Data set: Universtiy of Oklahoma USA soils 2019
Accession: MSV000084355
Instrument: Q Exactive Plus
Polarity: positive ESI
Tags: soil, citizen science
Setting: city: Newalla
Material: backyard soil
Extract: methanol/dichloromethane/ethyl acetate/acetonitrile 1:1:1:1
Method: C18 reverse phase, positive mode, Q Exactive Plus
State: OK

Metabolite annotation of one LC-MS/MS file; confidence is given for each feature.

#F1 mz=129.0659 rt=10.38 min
55.0550 (5, C4H7+), 56.0502 (6, C3H6N+), 58.0656 (5, C3H8N+), 59.0611 (100, C2H7N2+), 60.0451 (50, C2H6NO+), 70.0658 (38, C4H8N+), 71.0691 (24), 83.0608 (37, C4H7N2+), 84.0448 (4), 85.0764 (5, C4H9N2+), 86.0796 (6), 86.0968 (10), 87.0921 (17), 88.0760 (12), 111.0918 (11), 112.0879 (11), 112.0950 (59), 129.0660 (6, C5H9N2O2+ (precursor))
Annotation: Ion formula C5H9N2O2+; adduct and structure open.

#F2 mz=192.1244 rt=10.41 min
56.0502 (12, C3H6N+), 68.0501 (11, C4H6N+), 83.0609 (16, C4H7N2+), 107.0607 (13, C6H7N2+), 108.0558 (12, C5H6N3+), 109.0762 (23, C6H9N2+), 110.0714 (54, C5H8N3+), 111.0793 (21), 112.0871 (29, C5H10N3+), 122.0715 (14, C6H8N3+), 124.0871 (21, C6H10N3+), 134.0708 (24, C7H8N3+), 149.0818 (24, C7H9N4+), 150.1022 (29, C8H12N3+), 151.0975 (49, C7H11N4+), 165.1131 (12, C8H13N4+), 175.0978 (32, C9H11N4+), 192.1242 (100, C9H14N5+ (precursor))
Annotation: Ion formula C9H14N5+; adduct and structure open.

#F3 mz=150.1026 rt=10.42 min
56.0501 (4, C3H6N+), 67.0297 (20, C3H3N2+), 68.0266 (4), 68.0330 (12), 68.0500 (19, C4H6N+), 82.0655 (9, C5H8N+), 83.0607 (4, C4H7N2+), 95.0605 (6, C5H7N2+), 96.0683 (3), 97.0762 (3, C5H9N2+), 107.0605 (8, C6H7N2+), 109.0765 (32, C6H9N2+), 110.0840 (28), 122.0712 (5, C6H8N3+), 123.0748 (4), 123.0916 (13, C7H11N2+), 133.0758 (10, C8H9N2+), 150.1023 (100, C8H12N3+ (precursor))
Annotation: Ion formula C8H12N3+; adduct and structure open.

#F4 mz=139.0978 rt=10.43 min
56.0502 (19, C3H6N+), 69.0453 (9, C3H5N2+), 70.0656 (13, C4H8N+), 72.0813 (13, C4H10N+), 80.0499 (12, C5H6N+), 81.0454 (9, C4H5N2+), 95.0608 (9, C5H7N2+), 96.0558 (7, C4H6N3+), 96.0810 (13), 97.0763 (37, C5H9N2+), 98.0478 (10), 98.0717 (15, C4H8N3+), 112.0869 (13, C5H10N3+), 121.0758 (8), 122.0712 (36, C6H8N3+), 122.0796 (8), 122.0964 (10), 139.0977 (100, C6H11N4+ (precursor))
Annotation: Ion formula C6H11N4+; adduct and structure open.

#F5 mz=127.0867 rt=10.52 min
56.0502 (16, C3H6N+), 58.0658 (31, C3H8N+), 59.0611 (34, C2H7N2+), 68.0501 (24, C4H6N+), 69.0341 (7, C4H5O+), 70.0655 (10, C4H8N+), 81.0452 (100, C4H5N2+), 82.0656 (19, C5H8N+), 84.0812 (38, C5H10N+), 85.0764 (37, C4H9N2+), 86.0604 (16, C4H8NO+), 97.0764 (33, C5H9N2+), 99.0558 (17, C4H7N2O+), 109.0763 (27, C6H9N2+), 110.0725 (7), 110.0797 (15), 110.0966 (17), 127.0866 (60, C6H11N2O+ (precursor))
Annotation: C6H11N2O+; most likely C6H10N2O as [M+H]+. No structure assigned.

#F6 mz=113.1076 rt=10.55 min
54.0345 (16, C3H4N+), 56.0501 (3), 58.0658 (4, C3H8N+), 60.0450 (6), 68.0500 (3), 69.0341 (2), 70.0657 (13, C4H8N+), 72.0450 (2), 72.0812 (3), 83.0608 (100, C4H7N2+), 86.0604 (5), 95.0606 (6), 96.0811 (12, C6H10N+), 113.1073 (10, C6H13N2+ (precursor))
Annotation: C6H13N2+; most likely C6H12N2 as [M+H]+. No structure assigned.

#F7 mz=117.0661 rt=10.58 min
56.0502 (9, C3H6N+), 58.0294 (7, C2H4NO+), 58.0659 (12, C3H8N+), 59.0611 (14, C2H7N2+), 60.0451 (10, C2H6NO+), 70.0654 (5), 71.0611 (5, C3H7N2+), 71.0691 (12), 72.0449 (9, C3H6NO+), 72.0814 (8), 73.0444 (7), 75.0558 (100, C2H7N2O+), 85.0403 (14, C3H5N2O+), 85.9070 (6), 100.0764 (7), 117.0660 (13, C4H9N2O2+ (precursor))
Annotation: C4H9N2O2+; most likely C4H8N2O2 as [M+H]+. No structure assigned.
Possible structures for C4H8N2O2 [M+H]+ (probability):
N-[(Z)-methoxyiminomethyl]acetamide, CON=CNC(C)=O, p=0.08
CC(=O)NNC(C)=O, p=0.07
methyl N'-acetylcarbamimidate, COC(N)=NC(C)=O, p=0.05
none of these, p=0.80

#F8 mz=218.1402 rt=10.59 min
56.0502 (10, C3H6N+), 81.0451 (7, C4H5N2+), 83.0609 (7, C4H7N2+), 94.0654 (7, C6H8N+), 95.0608 (20, C5H7N2+), 97.0765 (8, C5H9N2+), 107.0607 (7, C6H7N2+), 109.0762 (10, C6H9N2+), 122.0713 (8, C6H8N3+), 124.0872 (9, C6H10N3+), 136.0866 (12, C7H10N3+), 161.0824 (8, C8H9N4+), 175.0979 (12, C9H11N4+), 176.0935 (7, C8H10N5+), 177.1131 (13), 180.0773 (14), 201.1128 (20, C11H13N4+), 218.1397 (100, C11H16N5+ (precursor))
Annotation: Ion formula C11H16N5+; adduct and structure open.

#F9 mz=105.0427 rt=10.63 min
54.0345 (2), 55.0186 (35), 60.0287 (3), 62.0013 (2), 64.0188 (100, C4H2N+), 78.0344 (4, C5H4N+), 79.0541 (3), 105.0449 (68, C6H5N2+ (precursor))
Annotation: Ion formula C6H5N2+; adduct and structure open.

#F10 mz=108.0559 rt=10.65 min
50.9484 (1), 54.0346 (3, C3H4N+), 56.0503 (1), 66.0345 (6, C4H4N+), 67.0295 (5, C3H3N2+), 67.0378 (9), 67.0423 (4), 68.0500 (7, C4H6N+), 77.9545 (1), 80.0500 (7), 81.0452 (13, C4H5N2+), 81.0578 (5), 82.0531 (3), 93.0450 (4), 93.0575 (5), 108.0559 (100, C5H6N3+ (precursor))
Annotation: Ion formula C5H6N3+; adduct and structure open.

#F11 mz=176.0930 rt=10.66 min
66.0345 (14, C4H4N+), 67.0297 (16, C3H3N2+), 82.0529 (49), 86.0240 (14), 93.0450 (34, C5H5N2+), 94.0402 (14, C4H4N3+), 94.0529 (25, C5H6N2+•), 95.0607 (28, C5H7N2+), 107.0605 (14, C6H7N2+), 108.0557 (25, C5H6N3+), 108.0683 (14, C6H8N2+•), 134.0712 (83, C7H8N3+), 135.0664 (69, C6H7N4+), 135.0788 (74, C7H9N3+•), 136.0742 (69, C6H8N4+•), 149.0818 (39, C7H9N4+), 159.0664 (13, C8H7N4+), 176.0927 (100, C8H10N5+ (precursor))
Annotation: Ion formula C8H10N5+; adduct and structure open.

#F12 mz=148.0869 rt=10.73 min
66.0344 (15, C4H4N+), 80.0499 (5, C5H6N+), 94.0653 (1), 105.0453 (1), 105.0702 (4), 107.0606 (41, C6H7N2+), 108.0681 (3), 121.0762 (8, C7H9N2+), 123.9644 (1), 125.0712 (1), 131.0601 (3, C8H7N2+), 133.0634 (1), 148.0867 (100, C8H10N3+ (precursor))
Annotation: Ion formula C8H10N3+; adduct and structure open.

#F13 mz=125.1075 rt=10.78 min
56.0502 (13, C3H6N+), 68.0501 (5, C4H6N+), 70.0656 (9, C4H8N+), 80.0501 (8, C5H6N+), 81.0449 (4), 82.0656 (34, C5H8N+), 83.0608 (100, C4H7N2+), 84.0449 (24), 84.0561 (29), 84.0639 (16), 84.0812 (17, C5H10N+), 96.0809 (3), 97.0764 (14, C5H9N2+), 108.0556 (6), 108.0637 (7), 108.0810 (28, C7H10N+), 110.0840 (8), 125.1070 (80, C7H13N2+ (precursor))
Annotation: Ion formula C7H13N2+; adduct and structure open.

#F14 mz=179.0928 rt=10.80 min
56.0138 (68, C2H2NO+), 56.0502 (10, C3H6N+), 68.0501 (21, C4H6N+), 69.0453 (10, C3H5N2+), 83.0607 (11, C4H7N2+), 95.0607 (45, C5H7N2+), 97.0399 (32, C4H5N2O+), 97.0764 (14, C5H9N2+), 110.0715 (15, C5H8N3+), 111.0918 (10, C6H11N2+), 120.0557 (10, C6H6N3+), 121.0762 (11, C7H9N2+), 124.0867 (9, C6H10N3+), 136.0869 (13, C7H10N3+), 137.0821 (100, C6H9N4+), 138.1025 (21), 162.1021 (17), 179.0928 (43, C8H11N4O+ (precursor))
Annotation: Ion formula C8H11N4O+; adduct and structure open.

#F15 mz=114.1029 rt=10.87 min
54.0346 (2, C3H4N+), 55.0549 (11, C4H7+), 56.0502 (11, C3H6N+), 58.0658 (10, C3H8N+), 59.0610 (4, C2H7N2+), 68.0500 (7, C4H6N+), 69.0705 (15), 70.0657 (26, C4H8N+), 71.0610 (7, C3H7N2+), 72.0814 (31, C4H10N+), 79.0547 (18), 80.0500 (5), 83.0609 (6, C4H7N2+), 84.0583 (4), 84.0641 (28), 96.0812 (18), 97.0764 (47, C5H9N2+), 114.1027 (100, C5H12N3+ (precursor))
Annotation: Ion formula C5H12N3+; adduct and structure open.

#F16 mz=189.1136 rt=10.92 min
66.0344 (30, C4H4N+), 68.0501 (3), 80.0499 (3), 81.0452 (3), 106.9048 (9), 107.0607 (87, C6H7N2+), 108.0688 (4), 109.0759 (4, C6H9N2+), 120.9648 (7), 121.0761 (10, C7H9N2+), 121.9728 (4), 131.0603 (3), 147.0662 (7, C7H7N4+), 148.0868 (87, C8H10N3+), 149.0947 (10, C8H11N3+•), 162.1027 (8, C9H12N3+), 172.0870 (18, C10H10N3+), 189.1135 (100, C10H13N4+ (precursor))
Annotation: Ion formula C10H13N4+; adduct and structure open.

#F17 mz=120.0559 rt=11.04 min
52.0189 (7, C3H2N+), 54.0343 (1), 66.0345 (6, C4H4N+), 68.0500 (2), 79.0296 (20, C4H3N2+), 80.0375 (8, C4H4N2+•), 92.0499 (1), 93.0451 (38, C5H5N2+), 103.0546 (2), 120.0557 (100, C6H6N3+ (precursor))
Annotation: Ion formula C6H6N3+; adduct and structure open.

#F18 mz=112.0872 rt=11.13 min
54.0346 (3, C3H4N+), 56.0501 (1, C3H6N+), 58.0658 (2, C3H8N+), 59.0610 (1, C2H7N2+), 68.0501 (5, C4H6N+), 69.0452 (1, C3H5N2+), 70.0657 (17, C4H8N+), 71.0610 (13, C3H7N2+), 71.0690 (2), 83.0611 (1, C4H7N2+), 84.0561 (2, C3H6N3+), 85.0765 (8, C4H9N2+), 89.0023 (3), 95.0608 (9, C5H7N2+), 97.0638 (1), 98.0076 (2), 112.0872 (100, C5H10N3+ (precursor))
Annotation: Ion formula C5H10N3+; adduct and structure open.

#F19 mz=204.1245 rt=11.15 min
56.0502 (11, C3H6N+), 81.0453 (14, C4H5N2+), 95.0608 (14, C5H7N2+), 97.0764 (12, C5H9N2+), 110.0715 (13, C5H8N3+), 121.0759 (9, C7H9N2+), 122.0715 (38, C6H8N3+), 124.0873 (17, C6H10N3+), 136.0869 (19, C7H10N3+), 146.0714 (9, C8H8N3+), 149.0821 (13, C7H9N4+), 161.0819 (12, C8H9N4+), 162.1028 (13, C9H12N3+), 163.0978 (46, C8H11N4+), 164.1058 (14, C8H12N4+•), 177.1137 (13), 187.0974 (22, C10H11N4+), 204.1241 (100, C10H14N5+ (precursor))
Annotation: Ion formula C10H14N5+; adduct and structure open.

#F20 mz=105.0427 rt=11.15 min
54.0346 (2), 55.0185 (33), 64.0189 (100, C4H2N+), 70.9283 (6), 78.0345 (3), 105.0450 (61, C6H5N2+ (precursor))
Annotation: Ion formula C6H5N2+; adduct and structure open.

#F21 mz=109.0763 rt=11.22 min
54.0346 (1, C3H4N+), 56.0501 (2, C3H6N+), 65.0393 (2, C5H5+), 67.0420 (2), 67.0548 (1, C5H7+), 68.0500 (16, C4H6N+), 69.0579 (2), 80.0497 (2, C5H6N+), 81.0451 (2, C4H5N2+), 81.0578 (1), 82.0655 (11, C5H8N+), 92.0497 (4, C6H6N+), 109.0762 (100, C6H9N2+ (precursor))
Annotation: Ion formula C6H9N2+; adduct and structure open.

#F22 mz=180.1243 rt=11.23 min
56.0138 (15), 56.0503 (19, C3H6N+), 59.0611 (16, C2H7N2+), 70.0658 (23, C4H8N+), 83.0609 (16, C4H7N2+), 95.0605 (20, C5H7N2+), 97.0767 (33, C5H9N2+), 112.0873 (37, C5H10N3+), 122.0714 (28, C6H8N3+), 134.0714 (26, C7H8N3+), 136.0865 (17, C7H10N3+), 137.0824 (32, C6H9N4+), 137.1078 (21), 138.0858 (23), 138.1025 (60, C7H12N3+), 139.0974 (49, C6H11N4+), 163.0967 (34), 180.1243 (100, C8H14N5+ (precursor))
Annotation: Ion formula C8H14N5+; adduct and structure open.

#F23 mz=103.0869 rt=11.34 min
56.0502 (3), 57.0537 (3), 58.0658 (3), 59.0611 (100, C2H7N2+), 60.0450 (18, C2H6NO+), 61.0404 (5), 74.0968 (2), 86.0605 (3), 86.0967 (4), 103.0872 (5, C4H11N2O+ (precursor))
Annotation: C4H11N2O+; most likely C4H10N2O as [M+H]+. No structure assigned.
Possible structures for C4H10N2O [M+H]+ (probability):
2,5-dimethyl-1,3,4-oxadiazolidine, CC1NNC(C)O1, p=0.09
3,5-dimethyl-1,2,4-oxadiazolidine, CC1NOC(C)N1, p=0.03
none of these, p=0.88

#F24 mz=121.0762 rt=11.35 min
52.0188 (3), 53.0393 (4, C4H5+), 54.0344 (3), 80.0374 (3), 80.0500 (9, C5H6N+), 81.0452 (100, C4H5N2+), 93.0457 (2), 94.0655 (10, C6H8N+), 104.0499 (3), 106.0406 (7), 106.0528 (3), 121.0760 (43, C7H9N2+ (precursor))
Annotation: Ion formula C7H9N2+; adduct and structure open.

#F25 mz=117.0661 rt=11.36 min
56.0501 (17, C3H6N+), 58.0659 (7, C3H8N+), 59.0610 (11, C2H7N2+), 60.0452 (8, C2H6NO+), 70.0659 (7), 71.0608 (6, C3H7N2+), 71.0688 (7), 72.0450 (7, C3H6NO+), 73.9411 (5), 75.0558 (100, C2H7N2O+), 85.0401 (12, C3H5N2O+), 100.0122 (5), 100.0397 (7, C4H6NO2+)
Annotation: C4H9N2O2+; most likely C4H8N2O2 as [M+H]+. No structure assigned.
Possible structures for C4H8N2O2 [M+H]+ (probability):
N-[(Z)-methoxyiminomethyl]acetamide, CON=CNC(C)=O, p=0.08
CC(=O)NNC(C)=O, p=0.07
methyl N'-acetylcarbamimidate, COC(N)=NC(C)=O, p=0.05
none of these, p=0.80

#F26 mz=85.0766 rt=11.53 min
56.0502 (4, C3H6N+), 57.0454 (3, C2H5N2+), 58.0658 (21, C3H8N+), 68.0501 (30, C4H6N+), 71.0229 (1), 71.0264 (2), 85.0765 (100, C4H9N2+ (precursor))
Annotation: Ion formula C4H9N2+; adduct and structure open.

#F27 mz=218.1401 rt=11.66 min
56.0502 (10, C3H6N+), 81.0452 (9, C4H5N2+), 82.0654 (8, C5H8N+), 83.0608 (11, C4H7N2+), 95.0604 (9, C5H7N2+), 97.0764 (14, C5H9N2+), 109.0760 (12, C6H9N2+), 110.0716 (11, C5H8N3+), 122.0716 (13, C6H8N3+), 135.0915 (10, C8H11N2+), 136.0867 (21, C7H10N3+), 148.0865 (10, C8H10N3+), 160.0860 (9, C9H10N3+), 161.0820 (11, C8H9N4+), 175.0975 (11, C9H11N4+), 177.1129 (23), 201.1133 (8, C11H13N4+), 218.1397 (100, C11H16N5+ (precursor))
Annotation: Ion formula C11H16N5+; adduct and structure open.

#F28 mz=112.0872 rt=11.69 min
54.0345 (3, C3H4N+), 56.0504 (1, C3H6N+), 58.0658 (2, C3H8N+), 59.0612 (1, C2H7N2+), 67.0299 (1), 68.0501 (4, C4H6N+), 69.0453 (1, C3H5N2+), 70.0657 (15, C4H8N+), 71.0609 (12, C3H7N2+), 81.0453 (1, C4H5N2+), 83.0606 (1, C4H7N2+), 84.0562 (1, C3H6N3+), 85.0764 (8, C4H9N2+), 89.0023 (3), 95.0607 (9, C5H7N2+), 97.0638 (1), 98.0076 (2), 112.0871 (100, C5H10N3+ (precursor))
Annotation: Ion formula C5H10N3+; adduct and structure open.

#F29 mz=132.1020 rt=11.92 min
69.0704 (3), 72.0817 (2), 86.0969 (100, C5H12N+), 91.0295 (4), 105.0448 (13), 132.1014 (4, C6H14NO2+ (precursor))
Annotation: C6H14NO2+; most likely C6H13NO2 as [M+H]+. No structure assigned. Class: Carboxylic acids and derivatives.
Possible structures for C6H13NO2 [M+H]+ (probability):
Leucine, CC(C)CC(N)C(=O)O, p=0.25
Isoleucine, CCC(C)C(N)C(=O)O, p=0.15
none of these, p=0.60

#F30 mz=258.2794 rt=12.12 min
54.9404 (4), 57.0708 (6, C4H9+), 58.0658 (29, C3H8N+), 69.0706 (5, C5H9+), 72.0816 (5, C4H10N+), 90.0920 (4, C4H12NO+), 115.9639 (5), 134.0697 (5), 185.1126 (4), 211.8839 (4), 230.2487 (4, C14H32NO+), 234.9002 (16), 235.7546 (5), 258.2785 (100, C16H36NO+ (precursor))
Annotation: Ion formula C16H36NO+; adduct and structure open.
